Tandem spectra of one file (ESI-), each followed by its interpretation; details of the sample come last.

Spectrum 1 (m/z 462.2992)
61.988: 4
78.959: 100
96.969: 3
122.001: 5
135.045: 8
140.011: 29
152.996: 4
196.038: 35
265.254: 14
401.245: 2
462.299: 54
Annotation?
Ion formula C23H45NO6P-; adduct and structure open. Class: Glycerophospholipids. (p = 1.00). Observed at 8.9 min. Energy setting: 35.
Fragment ions: 462.299 = C23H45NO6P- precursor; 265.254 = C18H33O-; 196.038 = C5H11NO5P-; 152.996 = C3H6O5P-; 140.011 = C2H7NO4P-; 135.045 = C8H7O2-; 122.001 = C2H5NO3P-; 78.959 = O3P-

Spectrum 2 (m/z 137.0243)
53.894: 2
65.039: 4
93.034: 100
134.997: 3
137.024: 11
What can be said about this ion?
C7H5O3-; most likely C7H6O3 as [M-H]-. No structure assigned. (p = 0.98). Observed at 9.0 min. Energy setting: 35.
Fragment ions: 137.024 = C7H5O3- precursor; 93.034 = C6H5O- (CO2 lost)
Possible structures for C7H6O3 [M-H]- (probability): Salicylic acid, O=C(O)c1ccccc1O: 39%; 4-Hydroxybenzoic acid, O=C(O)c1ccc(O)cc1: 9%; 3-(furan-3-yl)prop-2-enoic acid, O=C(O)C=Cc1ccoc1: 4%; not listed: 48%

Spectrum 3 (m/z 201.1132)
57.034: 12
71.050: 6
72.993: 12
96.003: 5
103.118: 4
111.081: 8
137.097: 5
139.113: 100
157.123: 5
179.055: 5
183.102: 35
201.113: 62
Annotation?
Sebacic acid, C10H18O4, [M-H]-, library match (level 2). SMILES C(CCCCCCCC(=O)O)C(=O)O Lipid shorthand: FA 10:1;O2. (Lipids and lipid-like molecules > Fatty Acyls). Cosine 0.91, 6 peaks. Observed at 8.9 min. Energy setting: 35.
Fragment ions: 201.113 = C10H17O4- precursor; 183.102 = C10H15O3- (H2O lost); 157.123 = C9H17O2- (CO2 lost); 139.113 = C9H15O- (CH2O3 lost); 137.097 = C9H13O- (CH2O2 + H2O lost); 111.081 = C7H11O- (C3H6O3 lost); 71.050 = C4H7O-; 57.034 = C3H5O-

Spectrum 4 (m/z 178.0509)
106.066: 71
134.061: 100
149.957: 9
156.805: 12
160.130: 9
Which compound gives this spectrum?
C9H8NO3-; most likely C9H9NO3 as [M-H]-. No structure assigned. (p = 0.90). Observed at 8.9 min. Energy setting: 35.
Fragment ions: 134.061 = C8H8NO- (CO2 lost); 106.066 = C7H8N- (C2O3 lost)

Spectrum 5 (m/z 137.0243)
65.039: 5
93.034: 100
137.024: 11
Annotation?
C7H5O3-; most likely C7H6O3 as [M-H]-. No structure assigned. (p = 0.91). Observed at 8.9 min. Energy setting: 35.
Fragment ions: 137.024 = C7H5O3- precursor; 93.034 = C6H5O- (CO2 lost); 65.039 = C5H5- (C2O3 lost)
Possible structures for C7H6O3 [M-H]- (probability): Salicylic acid, O=C(O)c1ccccc1O: 39%; 4-Hydroxybenzoic acid, O=C(O)c1ccc(O)cc1: 13%; 5-oxocyclohexa-1,3-diene-1-carboxylic acid, O=C1C=CC=C(C(=O)O)C1: 4%; not listed: 44%

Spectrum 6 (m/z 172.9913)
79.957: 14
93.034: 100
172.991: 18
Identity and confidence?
Best structure, with high confidence: Phenylsulfate, O=S(=O)(O)Oc1ccccc1 (C6H6O4S, [M-H]-). Class: Organic sulfuric acids and derivatives. (p = 0.94). Observed at 8.8 min. Energy setting: 35.
Fragment ions: 172.991 = C6H5O4S- precursor; 93.034 = C6H5O- from *Oc1ccccc1
Possible structures for C6H6O4S [M-H]- (probability): Phenylsulfate, O=S(=O)(O)Oc1ccccc1: 94%; not listed: 6%

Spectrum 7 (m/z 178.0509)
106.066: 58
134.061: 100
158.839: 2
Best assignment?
C9H8NO3-; most likely C9H9NO3 as [M-H]-. No structure assigned. (p = 0.92). Observed at 8.8 min. Energy setting: 35.
Fragment ions: 134.061 = C8H8NO- (CO2 lost); 106.066 = C7H8N- (C2O3 lost)

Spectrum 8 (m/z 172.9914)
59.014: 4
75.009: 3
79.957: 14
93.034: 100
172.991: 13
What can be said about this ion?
Best structure, with high confidence: Phenylsulfate, O=S(=O)(O)Oc1ccccc1 (C6H6O4S, [M-H]-). Class: Organic sulfuric acids and derivatives. (p = 0.93). Observed at 9.0 min. Energy setting: 35.
Fragment ions: 172.991 = C6H5O4S- precursor; 93.034 = C6H5O- from *Oc1ccccc1; 59.014 = C2H3O2-
Possible structures for C6H6O4S [M-H]- (probability): Phenylsulfate, O=S(=O)(O)Oc1ccccc1: 93%; not listed: 7%

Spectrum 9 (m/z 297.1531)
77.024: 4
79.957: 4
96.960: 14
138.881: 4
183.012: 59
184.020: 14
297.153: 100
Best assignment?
C16H25O3S-; most likely C16H26O3S as [M-H]-. No structure assigned. Class: Benzene and substituted derivatives. (p = 0.96). Observed at 8.8 min. Energy setting: 35.
Fragment ions: 297.153 = C16H25O3S- precursor; 184.020 = C8H8O3S-•; 183.012 = C8H7O3S-; 77.024 = C2H5O3-
Possible structures for C16H26O3S [M-H]- (probability): 4-decan-3-ylbenzenesulfonic acid, CCCCCCCC(CC)c1ccc(S(=O)(=O)O)cc1: 18%; 4-decan-2-ylbenzenesulfonic acid, CCCCCCCCC(C)c1ccc(S(=O)(=O)O)cc1: 7%; 4-decylbenzenesulfonic acid, CCCCCCCCCCc1ccc(S(=O)(=O)O)cc1: 5%; 4-decan-5-ylbenzenesulfonic acid, CCCCCC(CCCC)c1ccc(S(=O)(=O)O)cc1: 4%; C10-LAS, CCCCCCC(CCC)c1ccc(S(=O)(=O)O)cc1: 4%; not listed: 62%

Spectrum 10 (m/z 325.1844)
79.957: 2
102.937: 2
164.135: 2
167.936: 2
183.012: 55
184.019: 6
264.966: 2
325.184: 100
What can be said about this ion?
C18H29O3S-; most likely C18H30O3S as [M-H]-. No structure assigned. Class: Benzene and substituted derivatives. (p = 0.98). Observed at 9.0 min. Energy setting: 35.
Fragment ions: 325.184 = C18H29O3S- precursor; 184.019 = C8H8O3S-•; 183.012 = C8H7O3S-
Possible structures for C18H30O3S [M-H]- (probability): 4-dodecan-2-ylbenzenesulfonic acid, CCCCCCCCCCC(C)c1ccc(S(=O)(=O)O)cc1: 24%; 4-dodecan-3-ylbenzenesulfonic acid, CCCCCCCCCC(CC)c1ccc(S(=O)(=O)O)cc1: 23%; Dodecylbenzenesulfonic acid, CCCCCCCCCCCCc1ccc(S(=O)(=O)O)cc1: 5%; not listed: 48%

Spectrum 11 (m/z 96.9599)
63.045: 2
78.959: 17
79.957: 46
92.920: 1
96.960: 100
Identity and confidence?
Ion formula HO4S-; adduct and structure open. May be an in-source fragment. (p = 0.96). Observed at 8.9 min. Energy setting: 35.

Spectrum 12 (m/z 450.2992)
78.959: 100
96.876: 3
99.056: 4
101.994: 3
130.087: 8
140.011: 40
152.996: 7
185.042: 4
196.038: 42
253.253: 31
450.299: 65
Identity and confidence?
Ion formula C22H45NO6P-; adduct and structure open. Class: Glycerophospholipids. (p = 1.00). Observed at 9.1 min. Energy setting: 35.
Fragment ions: 450.299 = C22H45NO6P- precursor; 253.253 = C17H33O-; 196.038 = C5H11NO5P-; 152.996 = C3H6O5P-; 140.011 = C2H7NO4P-; 130.087 = C6H12NO2-; 78.959 = O3P-

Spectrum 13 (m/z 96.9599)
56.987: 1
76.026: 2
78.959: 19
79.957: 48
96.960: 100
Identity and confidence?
Ion formula HO4S-; adduct and structure open. May be an in-source fragment. (p = 0.91). Observed at 9.0 min. Energy setting: 35.

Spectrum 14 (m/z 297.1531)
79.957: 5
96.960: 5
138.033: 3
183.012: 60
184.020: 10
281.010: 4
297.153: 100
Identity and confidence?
C16H25O3S-; most likely C16H26O3S as [M-H]-. No structure assigned. Class: Benzene and substituted derivatives. (p = 0.98). Observed at 9.0 min. Energy setting: 35.
Fragment ions: 297.153 = C16H25O3S- precursor; 184.020 = C8H8O3S-•; 183.012 = C8H7O3S-
Possible structures for C16H26O3S [M-H]- (probability): 4-decan-3-ylbenzenesulfonic acid, CCCCCCCC(CC)c1ccc(S(=O)(=O)O)cc1: 18%; 4-decan-2-ylbenzenesulfonic acid, CCCCCCCCC(C)c1ccc(S(=O)(=O)O)cc1: 7%; 4-decylbenzenesulfonic acid, CCCCCCCCCCc1ccc(S(=O)(=O)O)cc1: 5%; 4-decan-5-ylbenzenesulfonic acid, CCCCCC(CCCC)c1ccc(S(=O)(=O)O)cc1: 4%; C10-LAS, CCCCCCC(CCC)c1ccc(S(=O)(=O)O)cc1: 4%; not listed: 62%

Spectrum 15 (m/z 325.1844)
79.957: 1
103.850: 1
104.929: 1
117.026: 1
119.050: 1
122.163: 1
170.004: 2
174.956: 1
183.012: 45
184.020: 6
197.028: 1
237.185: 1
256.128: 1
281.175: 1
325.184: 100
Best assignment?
C18H29O3S-; most likely C18H30O3S as [M-H]-. No structure assigned. (p = 0.99). Observed at 9.1 min. Energy setting: 35.
Fragment ions: 325.184 = C18H29O3S- precursor; 184.020 = C8H8O3S-•; 183.012 = C8H7O3S-
Possible structures for C18H30O3S [M-H]- (probability): 4-dodecan-2-ylbenzenesulfonic acid, CCCCCCCCCCC(C)c1ccc(S(=O)(=O)O)cc1: 24%; 4-dodecan-3-ylbenzenesulfonic acid, CCCCCCCCCC(CC)c1ccc(S(=O)(=O)O)cc1: 23%; Dodecylbenzenesulfonic acid, CCCCCCCCCCCCc1ccc(S(=O)(=O)O)cc1: 5%; not listed: 48%

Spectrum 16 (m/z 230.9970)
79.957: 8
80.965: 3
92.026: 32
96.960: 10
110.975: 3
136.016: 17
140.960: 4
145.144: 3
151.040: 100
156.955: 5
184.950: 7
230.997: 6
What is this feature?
C8H7O6S-; most likely C8H8O6S as [M-H]-. No structure assigned. (p = 0.99). Observed at 9.1 min. Energy setting: 35.
Fragment ions: 230.997 = C8H7O6S- precursor; 151.040 = C8H7O3- (SO3 lost); 136.016 = C7H4O3-•; 96.960 = HO4S-; 92.026 = C6H4O-•
Possible structures for C8H8O6S [M-H]- (probability): methyl-4-hydroxybenzoate O-sulfate, COC(=O)c1ccc(OS(=O)(=O)O)cc1: 27%; Vanillin-4-sulfate, COc1cc(C=O)ccc1OS(=O)(=O)O: 4%; COC(=O)c1cccc(OS(=O)(=O)O)c1 (in silico): 4%; not listed: 65%

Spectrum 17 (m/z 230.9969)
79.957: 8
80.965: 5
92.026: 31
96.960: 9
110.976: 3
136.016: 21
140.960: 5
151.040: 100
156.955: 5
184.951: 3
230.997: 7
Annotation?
C8H7O6S-; most likely C8H8O6S as [M-H]-. No structure assigned. (p = 0.99). Observed at 8.9 min. Energy setting: 35.
Fragment ions: 230.997 = C8H7O6S- precursor; 151.040 = C8H7O3- (SO3 lost); 136.016 = C7H4O3-•; 96.960 = HO4S-; 92.026 = C6H4O-•; 80.965 = HO3S-
Possible structures for C8H8O6S [M-H]- (probability): methyl-4-hydroxybenzoate O-sulfate, COC(=O)c1ccc(OS(=O)(=O)O)cc1: 27%; Vanillin-4-sulfate, COc1cc(C=O)ccc1OS(=O)(=O)O: 4%; COC(=O)c1cccc(OS(=O)(=O)O)c1 (in silico): 4%; not listed: 65%

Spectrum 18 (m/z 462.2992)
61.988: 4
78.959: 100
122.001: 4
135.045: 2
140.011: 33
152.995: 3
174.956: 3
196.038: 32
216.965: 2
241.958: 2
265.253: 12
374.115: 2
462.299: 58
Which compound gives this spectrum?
Ion formula C23H45NO6P-; adduct and structure open. Class: Glycerophospholipids. (p = 1.00). Observed at 8.9 min. Energy setting: 35.
Fragment ions: 462.299 = C23H45NO6P- precursor; 265.253 = C18H33O-; 196.038 = C5H11NO5P-; 140.011 = C2H7NO4P-; 122.001 = C2H5NO3P-; 78.959 = O3P-

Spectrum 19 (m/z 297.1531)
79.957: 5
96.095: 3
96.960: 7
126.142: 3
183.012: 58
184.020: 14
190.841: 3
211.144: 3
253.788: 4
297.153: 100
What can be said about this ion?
C16H25O3S-; most likely C16H26O3S as [M-H]-. No structure assigned. Class: Benzene and substituted derivatives. (p = 0.96). Observed at 8.9 min. Energy setting: 35.
Fragment ions: 297.153 = C16H25O3S- precursor; 184.020 = C8H8O3S-•; 183.012 = C8H7O3S-
Possible structures for C16H26O3S [M-H]- (probability): 4-decan-3-ylbenzenesulfonic acid, CCCCCCCC(CC)c1ccc(S(=O)(=O)O)cc1: 18%; 4-decan-2-ylbenzenesulfonic acid, CCCCCCCCC(C)c1ccc(S(=O)(=O)O)cc1: 7%; 4-decylbenzenesulfonic acid, CCCCCCCCCCc1ccc(S(=O)(=O)O)cc1: 5%; 4-decan-5-ylbenzenesulfonic acid, CCCCCC(CCCC)c1ccc(S(=O)(=O)O)cc1: 4%; C10-LAS, CCCCCCC(CCC)c1ccc(S(=O)(=O)O)cc1: 4%; not listed: 62%

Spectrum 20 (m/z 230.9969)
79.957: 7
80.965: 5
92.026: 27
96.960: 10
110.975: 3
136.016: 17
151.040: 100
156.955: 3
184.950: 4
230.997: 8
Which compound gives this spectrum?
C8H7O6S-; most likely C8H8O6S as [M-H]-. No structure assigned. (p = 0.99). Observed at 9.0 min. Energy setting: 35.
Fragment ions: 230.997 = C8H7O6S- precursor; 151.040 = C8H7O3- (SO3 lost); 136.016 = C7H4O3-•; 96.960 = HO4S-; 92.026 = C6H4O-•; 80.965 = HO3S-
Possible structures for C8H8O6S [M-H]- (probability): methyl-4-hydroxybenzoate O-sulfate, COC(=O)c1ccc(OS(=O)(=O)O)cc1: 27%; Vanillin-4-sulfate, COc1cc(C=O)ccc1OS(=O)(=O)O: 4%; COC(=O)c1cccc(OS(=O)(=O)O)c1 (in silico): 4%; not listed: 65%

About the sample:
Sample origin: Homo sapiens
MS platform: Thermo Fusion Tribrid Orbitrap
Study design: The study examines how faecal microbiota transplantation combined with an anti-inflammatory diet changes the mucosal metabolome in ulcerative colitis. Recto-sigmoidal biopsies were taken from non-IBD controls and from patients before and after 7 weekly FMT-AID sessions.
Sample: clinical group: non-IBD control; material: colon biopsy; treatment: none (non-IBD control); sample source: Biopsy; factor: Control
Project: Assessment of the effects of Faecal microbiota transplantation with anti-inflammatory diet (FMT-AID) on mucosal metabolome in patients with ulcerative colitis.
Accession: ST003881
